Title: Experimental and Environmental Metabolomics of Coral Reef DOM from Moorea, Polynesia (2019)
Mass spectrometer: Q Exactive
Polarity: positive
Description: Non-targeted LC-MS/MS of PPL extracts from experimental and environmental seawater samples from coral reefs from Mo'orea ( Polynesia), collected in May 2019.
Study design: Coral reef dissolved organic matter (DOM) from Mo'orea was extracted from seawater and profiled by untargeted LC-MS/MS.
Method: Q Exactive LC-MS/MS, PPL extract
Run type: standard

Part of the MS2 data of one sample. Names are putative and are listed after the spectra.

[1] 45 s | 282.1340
strong (>30%): 282.1344 [C14H20NO5+ precursor]
medium (5-30%): 97.0285 [C5H5O2+] 139.0391 [C7H7O3+] 149.0961 [C10H13O+] 151.0755 [C9H11O2+] 178.0863 [C10H12NO2+] 191.1067 [C12H15O2+] 194.1178 [C11H16NO2+] 224.0919 [C11H14NO4+] 236.1285 [C13H18NO3+] 240.1226 [C12H18NO4+] 246.1313 264.1376 264.1606
weak (<5%): 115.0392 [C5H7O3+] 127.0392 [C6H7O3+] 214.1077 [C10H16NO4+] 229.0708
[2] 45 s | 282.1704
strong (>30%): 282.1705 [C15H24NO4+ precursor]
medium (5-30%): 178.0863 [C10H12NO2+] 194.1178 [C11H16NO2+] 224.0921 [C11H14NO4+] 236.1283 [C13H18NO3+]
weak (<5%): 97.0285 [C5H5O2+] 115.0389 [C5H7O3+] 127.0392 [C6H7O3+] 133.0495 [C5H9O4+] 139.0392 [C7H7O3+] 149.0961 [C10H13O+] 151.0755 [C9H11O2+] 191.1067 [C12H15O2+] 229.0714 240.1230 [C12H18NO4+] 246.1315 264.1393 264.1604 [C15H22NO3+]
[3] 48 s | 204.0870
strong (>30%): 126.0550 [C6H8NO2+] 138.0551 [C7H8NO2+] 144.0657 [C6H10NO3+]
medium (5-30%): 84.0446 [C4H6NO+] 96.0445 [C5H6NO+] 97.0285 [C5H5O2+] 98.0601 [C5H8NO+] 127.0392 [C6H7O3+] 128.9508 146.9614 168.0657 [C8H10NO3+] 180.9820 186.0764 [C8H12NO4+] 204.0843
weak (<5%): 101.0249 108.0444 109.0286 198.9928
[4] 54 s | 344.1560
strong (>30%): 85.0286 [C4H5O2+] 87.0442 [C4H7O2+] 97.0285 [C5H5O2+] 115.0390 [C5H7O3+] 127.0391 [C6H7O3+] 133.0496 [C5H9O4+] 145.0496 [C6H9O4+]
medium (5-30%): 75.0444 [C3H7O2+] 81.0337 [C5H5O+] 91.0391 [C3H7O3+] 99.0441 [C5H7O2+] 109.0285 [C6H5O2+] 129.0547 [C6H9O3+] 136.0618 159.0655 [C7H11O4+] 163.0602 [C6H11O5+] 241.0710 [C11H13O6+] 259.0815 [C11H15O7+]
[5] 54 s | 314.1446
strong (>30%): 97.0285 [C5H5O2+] 115.0390 [C5H7O3+] 133.0496 [C5H9O4+]
medium (5-30%): 85.0285 [C4H5O2+] 87.0442 [C4H7O2+] 99.0441 [C5H7O2+] 103.0390 [C4H7O3+] 127.0392 [C6H7O3+] 139.0390 [C7H7O3+] 157.0497 [C7H9O4+] 169.0496 [C8H9O4+] 187.0603 [C8H11O5+] 211.0602 [C10H11O5+] 229.0709 [C10H13O6+] 247.0814 [C10H15O7+] 265.0920 [C10H17O8+]
weak (<5%): 117.0546 [C5H9O3+] 136.0618
[6] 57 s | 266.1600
strong (>30%): 266.1600 [C11H24NO6+ precursor]
medium (5-30%): 103.0390 [C4H7O3+]
weak (<5%): 75.0443 [C3H7O2+] 83.0494 [C5H7O+] 87.0443 [C4H7O2+] 97.0287 [C5H5O2+] 101.0598 [C5H9O2+] 104.1070 [C5H14NO+] 111.0441 [C6H7O2+] 124.0758 [C7H10NO+] 127.0391 [C6H7O3+] 129.0544 [C6H9O3+] 131.0338 [C5H7O4+] 142.0500 [C6H8NO3+] 147.0655 [C6H11O4+] 175.0604 234.1152
[7] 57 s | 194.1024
strong (>30%): 85.0285 [C4H5O2+] 99.0441 [C5H7O2+] 127.0390 [C6H7O3+] 129.0546 [C6H9O3+]
medium (5-30%): 81.0337 [C5H5O+] 87.0442 [C4H7O2+] 97.0285 [C5H5O2+] 101.0598 [C5H9O2+] 113.0597 [C6H9O2+] 115.0390 [C5H7O3+] 135.0441 141.0546 [C7H9O3+] 145.0496 [C6H9O4+] 159.0653 [C7H11O4+] 194.1030 [C7H16NO5+ precursor]
weak (<5%): 101.0234 [C4H5O3+] 109.0284 111.0441 [C6H7O2+]
[8] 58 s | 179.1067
strong (>30%): 179.1066 [C11H15O2+ precursor]
medium (5-30%): 87.0442 [C4H7O2+] 99.0441 [C5H7O2+] 161.0962 [C11H13O+]
weak (<5%): 75.0444 [C3H7O2+] 83.0493 [C5H7O+] 85.0286 [C4H5O2+] 95.0855 [C7H11+] 97.0285 [C5H5O2+] 101.0598 [C5H9O2+] 115.0390 121.0647 [C8H9O+] 122.0726 [C8H10O+•] 129.0545 136.0883 [C9H12O+•] 137.0708 137.0962 [C9H13O+] 161.0722
[9] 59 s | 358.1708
strong (>30%): 85.0285 [C4H5O2+] 87.0442 [C4H7O2+] 97.0285 [C5H5O2+] 127.0390 [C6H7O3+] 145.0496 [C6H9O4+]
medium (5-30%): 75.0443 [C3H7O2+] 99.0441 [C5H7O2+] 101.0597 [C5H9O2+] 109.0285 [C6H5O2+] 111.0441 [C6H7O2+] 115.0390 [C5H7O3+] 129.0546 [C6H9O3+] 133.0495 [C5H9O4+] 147.0652 [C6H11O4+] 159.0653 [C7H11O4+] 163.0602 [C6H11O5+] 177.0759 [C7H13O5+] 358.1750 [C13H28NO10+ precursor]
[10] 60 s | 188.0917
strong (>30%): 84.0446 [C4H6NO+] 111.0441 [C6H7O2+] 126.0550 [C6H8NO2+] 128.0706 [C6H10NO2+] 170.0813 [C8H12NO3+]
medium (5-30%): 82.0653 [C5H8N+] 83.0493 [C5H7O+] 85.0285 [C4H5O2+] 86.0602 [C4H8NO+] 98.0601 [C5H8NO+] 110.0601 [C6H8NO+] 146.0813 [C6H12NO3+] 152.0706 [C8H10NO2+] 188.0918 [C8H14NO4+ precursor]
weak (<5%): 114.0551 [C5H8NO2+] 129.0547
[11] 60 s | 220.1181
strong (>30%): 111.0441 [C6H7O2+] 126.0550 [C6H8NO2+] 128.0707 [C6H10NO2+] 170.0813 [C8H12NO3+]
medium (5-30%): 82.0653 [C5H8N+] 83.0493 [C5H7O+] 84.0446 [C4H6NO+] 85.0286 [C4H5O2+] 86.0602 [C4H8NO+] 97.0285 [C5H5O2+] 98.0601 [C5H8NO+] 110.0601 [C6H8NO+] 142.0864 [C7H12NO2+] 152.0708 [C8H10NO2+] 188.0918 [C8H14NO4+] 202.1073 [C9H16NO4+]
weak (<5%): 100.0758 [C5H10NO+] 160.0970
[12] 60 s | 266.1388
strong (>30%): 266.1381 [C14H20NO4+ precursor]
medium (5-30%): 103.0391 [C4H7O3+] 111.0442 [C6H7O2+] 124.0758 [C7H10NO+]
weak (<5%): 75.0443 [C3H7O2+] 83.0494 [C5H7O+] 87.0442 [C4H7O2+] 97.0283 [C5H5O2+] 101.0598 [C5H9O2+] 104.1070 [C5H14NO+] 127.0391 [C6H7O3+] 142.0497 [C6H8NO3+] 147.0653 [C6H11O4+] 156.0654 [C7H10NO3+] 175.0606 198.1127 [C10H16NO3+] 234.1156 248.1312
[13] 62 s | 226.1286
strong (>30%): 85.0286 [C4H5O2+] 127.0391 [C6H7O3+] 145.0496 [C6H9O4+]
medium (5-30%): 97.0285 [C5H5O2+] 99.0441 [C5H7O2+] 141.0547 [C7H9O3+] 159.0654 [C7H11O4+] 177.0759 [C7H13O5+]
weak (<5%): 75.0443 81.0337 [C5H5O+] 87.0442 [C4H7O2+] 113.0598 [C6H9O2+] 129.0547 194.1025
[14] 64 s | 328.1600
strong (>30%): 75.0443 [C3H7O2+] 85.0286 [C4H5O2+] 87.0442 [C4H7O2+] 97.0285 [C5H5O2+] 99.0441 [C5H7O2+] 101.0598 [C5H9O2+] 111.0441 [C6H7O2+] 115.0390 [C5H7O3+] 127.0391 [C6H7O3+] 129.0547 [C6H9O3+] 133.0495 [C5H9O4+] 147.0652 [C6H11O4+]
medium (5-30%): 117.0546 [C5H9O3+] 139.0388 [C7H7O3+] 155.0340 [C7H7O4+] 169.0495 [C8H9O4+] 211.0604 [C10H11O5+] 225.0757 [C11H13O5+]
[15] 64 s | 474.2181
strong (>30%): 75.0443 [C3H7O2+]
medium (5-30%): 83.0493 [C5H7O+] 85.0285 [C4H5O2+] 97.0284 [C5H5O2+] 101.0598 [C5H9O2+] 111.0441 [C6H7O2+] 127.0390 [C6H7O3+] 129.0546 [C6H9O3+] 147.0653 [C6H11O4+] 183.0652 [C9H11O4+] 239.0916 [C12H15O5+] 257.1017 [C12H17O6+] 275.1127 293.1231 [C12H21O8+]
weak (<5%): 87.0443 [C4H7O2+]
[16] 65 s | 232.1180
strong (>30%): 98.0601 [C5H8NO+] 111.0441 [C6H7O2+] 140.0707 [C7H10NO2+] 232.1140
medium (5-30%): 84.0447 [C4H6NO+] 112.0756 [C6H10NO+] 113.0597 [C6H9O2+] 123.0440 [C7H7O2+] 126.0550 [C6H8NO2+] 141.0547 [C7H9O3+] 154.0864 [C8H12NO2+] 155.0704 [C8H11O3+] 172.0970 [C8H14NO3+] 182.0814 [C9H12NO3+] 196.0966 [C10H14NO3+] 200.0916 [C9H14NO4+] 208.9552 214.1074 [C10H16NO4+]
[17] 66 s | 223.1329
strong (>30%): 101.0598 [C5H9O2+] 123.0805 [C8H11O+]
medium (5-30%): 205.0974
weak (<5%): 111.0442 [C6H7O2+] 159.0846 161.1076 205.1225
[18] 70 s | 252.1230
strong (>30%): 252.1234 [C13H18NO4+ precursor]
medium (5-30%): 97.0285 [C5H5O2+] 111.0440 [C6H7O2+] 124.0758 [C7H10NO+] 127.0390 [C6H7O3+] 130.9666 148.9771 157.0495 [C7H9O4+] 192.1381 199.0602 234.1124 [C13H16NO3+]
weak (<5%): 83.0493 [C5H7O+] 139.0391 [C7H7O3+] 185.0443 188.0916 [C8H14NO4+] 192.1015 [C11H14NO2+] 206.1164 217.0704
[19] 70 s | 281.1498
strong (>30%): 281.1510 [C14H21N2O4+ precursor]
medium (5-30%): 245.1285 [C14H17N2O2+] 263.1034 263.1393 [C14H19N2O3+]
weak (<5%): 87.0441 [C4H7O2+] 123.0795 [C8H11O+] 127.0399 [C6H7O3+] 139.0391 [C7H7O3+] 141.0548 [C7H9O3+] 152.0692 217.0979 [C12H13N2O2+] 219.1131 [C12H15N2O2+] 235.1071 [C12H15N2O3+] 235.1436 [C13H19N2O2+] 236.0911 [C12H14NO4+] 237.1239 [C12H17N2O3+] 245.0927 263.0428
[20] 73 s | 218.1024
strong (>30%): 84.0446 [C4H6NO+] 126.0550 [C6H8NO2+] 138.0550 [C7H8NO2+] 168.0657 [C8H10NO3+]
medium (5-30%): 96.0444 [C5H6NO+] 97.0284 [C5H5O2+] 98.0601 [C5H8NO+] 109.0285 [C6H5O2+] 113.0597 [C6H9O2+] 127.0390 [C6H7O3+] 133.0887 140.0706 [C7H10NO2+] 144.0657 [C6H10NO3+] 150.0552 [C8H8NO2+] 158.0814 [C7H12NO3+] 176.9719 186.0761 [C8H12NO4+] 200.0922 [C9H14NO4+]

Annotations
1 (282.1340): Ion C14H20NO5+, likely [M+H]+ of C14H19NO5; structure open.
2 (282.1704): Composition C15H24NO4+; not identified further. Confidence 1.00.
3 (204.0870): Composition C8H14NO5+; not identified further. Class: Organooxygen compounds. Confidence 1.00.
4 (344.1560): Ion C12H26NO10+, likely [M+NH4]+ of C12H22O10; structure open. Class: Organooxygen compounds. Confidence 0.99.
5 (314.1446): Ion C11H24NO9+, likely [M+NH4]+ of C11H20O9; structure open. Class: Organooxygen compounds.
6 (266.1600): Tentative composition C11H24NO6+. Confidence 0.82.
7 (194.1024): Ion C7H16NO5+, likely [M+NH4]+ of C7H12O5; structure open. Confidence 0.98.
8 (179.1067): Composition C11H15O2+; not identified further. Confidence 1.00.
9 (358.1708): Ion C13H28NO10+, likely [M+NH4]+ of C13H24O10; structure open. Class: Organooxygen compounds.
10 (188.0917): Composition C8H14NO4+; not identified further. Class: Organooxygen compounds. Possibly formed in the source.
11 (220.1181): Ion C9H18NO5+, likely [M+H]+ of C9H17NO5; structure open. Class: Organooxygen compounds.
12 (266.1388): Composition C14H20NO4+; not identified further. Confidence 0.99.
13 (226.1286): Ion C8H20NO6+, likely [M+NH4]+ of C8H16O6; structure open. Class: Organooxygen compounds.
14 (328.1600): Ion C12H26NO9+, likely [M+NH4]+ of C12H22O9; structure open. Class: Organooxygen compounds. Confidence 0.97.
15 (474.2181): Ion C18H36NO13+, likely [M+NH4]+ of C18H32O13; structure open. Confidence 1.00.
16 (232.1180): Composition C10H18NO5+; not identified further. Confidence 1.00.
17 (223.1329): Composition C13H19O3+; not identified further. Confidence 1.00.
18 (252.1230): Ion C13H18NO4+, likely [M+H]+ of C13H17NO4; structure open. Confidence 0.89.
19 (281.1498): Composition C14H21N2O4+; not identified further. Confidence 0.95.
20 (218.1024): Composition C9H16NO5+; not identified further.
